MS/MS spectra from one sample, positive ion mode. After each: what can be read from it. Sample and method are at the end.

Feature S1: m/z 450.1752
strong (>30%): 176.071 [C10H10NO2+] 188.070 [C11H10NO2+] 222.076 [C11H12NO4+] 234.076 [C12H12NO4+]
medium (5-30%): 137.046 183.966 194.082 [C10H12NO3+] 197.081 [C10H13O4+] 206.081 [C11H12NO3+] 235.081 252.086 [C12H14NO5+]
Interpretation: The ion is C22H28NO9+. Another ion of the same compound would help confirm this. Eluted at 6.2 min.

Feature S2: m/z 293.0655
strong (>30%): 123.044 [C7H7O2+] 157.049 [C7H9O4+] 247.059 [C13H11O5+]
medium (5-30%): 115.039 [C5H7O3+] 129.018 [C5H5O4+] 137.023 [C7H5O3+] 201.053 201.162 207.066 233.044 [C12H9O5+] 246.077 274.071
weak (<5%): 135.974 232.847
Interpretation: The ion is C14H13O7+. Eluted at 6.7 min.

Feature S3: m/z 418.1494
strong (>30%): 354.132 [C20H20NO5+] 372.143 [C20H22NO6+]
medium (5-30%): 75.026 161.059 [C10H9O2+] 162.055 [C9H8NO2+] 167.070 [C9H11O3+] 192.077 [C11H12O3+•] 208.060 [C10H10NO4+] 234.076 [C12H12NO4+] 322.106 [C19H16NO4+] 342.133 [C19H20NO5+] 368.112 [C20H18NO6+] 373.148 418.149 [C21H24NO8+ (precursor)]
Interpretation: C21H24NO8+; most likely C21H23NO8 as [M+H]+. No structure assigned. Eluted at 6.6 min.

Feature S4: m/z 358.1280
strong (>30%): 137.059 [C8H9O2+] 162.055 [C9H8NO2+] 208.060 [C10H10NO4+] 263.070 [C17H11O3+] 295.096 [C18H15O4+]
medium (5-30%): 131.049 [C9H7O+] 161.059 [C10H9O2+] 163.075 [C10H11O2+] 164.070 [C9H10NO2+] 178.085 [C10H12NO2+] 190.049 [C10H8NO3+] 190.086 [C11H12NO2+] 277.085 [C18H13O3+] 312.122 [C18H18NO4+]
Interpretation: The ion is C19H20NO6+. Eluted at 6.6 min.

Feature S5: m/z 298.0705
strong (>30%): 178.050 [C9H8NO3+]
medium (5-30%): 123.044 [C7H7O2+] 179.053 181.086 206.045 [C10H8NO4+] 223.005 298.071 [C16H12NO5+ (precursor)]
weak (<5%): 160.039 281.051
Interpretation: C16H12NO5+; most likely C16H11NO5 as [M+H]+. No structure assigned. Eluted at 6.2 min.
Structure candidates for C16H11NO5 [M+H]+, most likely first: O=C(c1ccc(O)c(O)c1)c1nccc2cc(O)c(O)cc12, p=43%; N#CC(=Cc1ccc(O)c(O)c1)C(=O)c1ccc(O)c(O)c1, p=19%; not listed, p=38%

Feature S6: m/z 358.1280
strong (>30%): 137.059 [C8H9O2+] 162.055 [C9H8NO2+] 163.075 [C10H11O2+] 208.060 [C10H10NO4+] 263.070 [C17H11O3+] 295.096 [C18H15O4+]
medium (5-30%): 131.049 [C9H7O+] 161.059 [C10H9O2+] 164.070 [C9H10NO2+] 178.085 [C10H12NO2+] 190.049 [C10H8NO3+] 190.086 [C11H12NO2+] 277.086 [C18H13O3+] 312.121 [C18H18NO4+]
Interpretation: The ion is C19H20NO6+. Eluted at 6.2 min.

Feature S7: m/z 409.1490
strong (>30%): 125.060 [C7H9O2+] 151.039 [C8H7O3+] 165.054 [C9H9O3+] 177.054 [C10H9O3+]
medium (5-30%): 110.036 [C6H6O2+•] 135.044 [C8H7O2+] 137.060 [C8H9O2+] 149.059 [C9H9O2+] 153.055 [C8H9O3+] 163.039 [C9H7O3+] 167.070 [C9H11O3+] 195.065 [C10H11O4+] 213.075 [C10H13O5+]
weak (<5%): 107.049
Interpretation: C20H25O9+; most likely C20H24O9 as [M+H]+. No structure assigned. Eluted at 6.2 min.
Structure candidates for C20H24O9 [M+H]+, most likely first: COc1cc(C(=O)C(CO)Oc2ccc(C(O)C(O)CO)cc2OC)ccc1O (in silico), p=8%; COc1cc(C(O)C(CO)Oc2c(OC)cc(C(=O)CO)cc2OC)ccc1O, p=3%; not listed, p=89%

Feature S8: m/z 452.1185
strong (>30%): 123.044 [C7H7O2+] 283.045 [C12H11O8+]
medium (5-30%): 63.940 207.069 221.046 232.191 249.039 [C12H9O6+] 265.035 [C12H9O7+] 267.050 [C12H11O7+] 331.973 340.300 415.221
Interpretation: Formula only (level 4): ion C20H22NO11+; adduct uncertain. Eluted at 6.3 min.

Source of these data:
Listed for the study as a whole: Bacteria, Fungi
Mass spectrometer: Q Exactive Plus
Study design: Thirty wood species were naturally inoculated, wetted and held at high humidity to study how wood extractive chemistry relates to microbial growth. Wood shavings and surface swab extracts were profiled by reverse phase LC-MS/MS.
Extract: 50% methanol soak
Material: wood shavings extract
Method: reverse phase LC-MS/MS, Q Exactive Plus
Dataset: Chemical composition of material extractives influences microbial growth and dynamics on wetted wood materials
Tags: metabolomics, built environment, wood
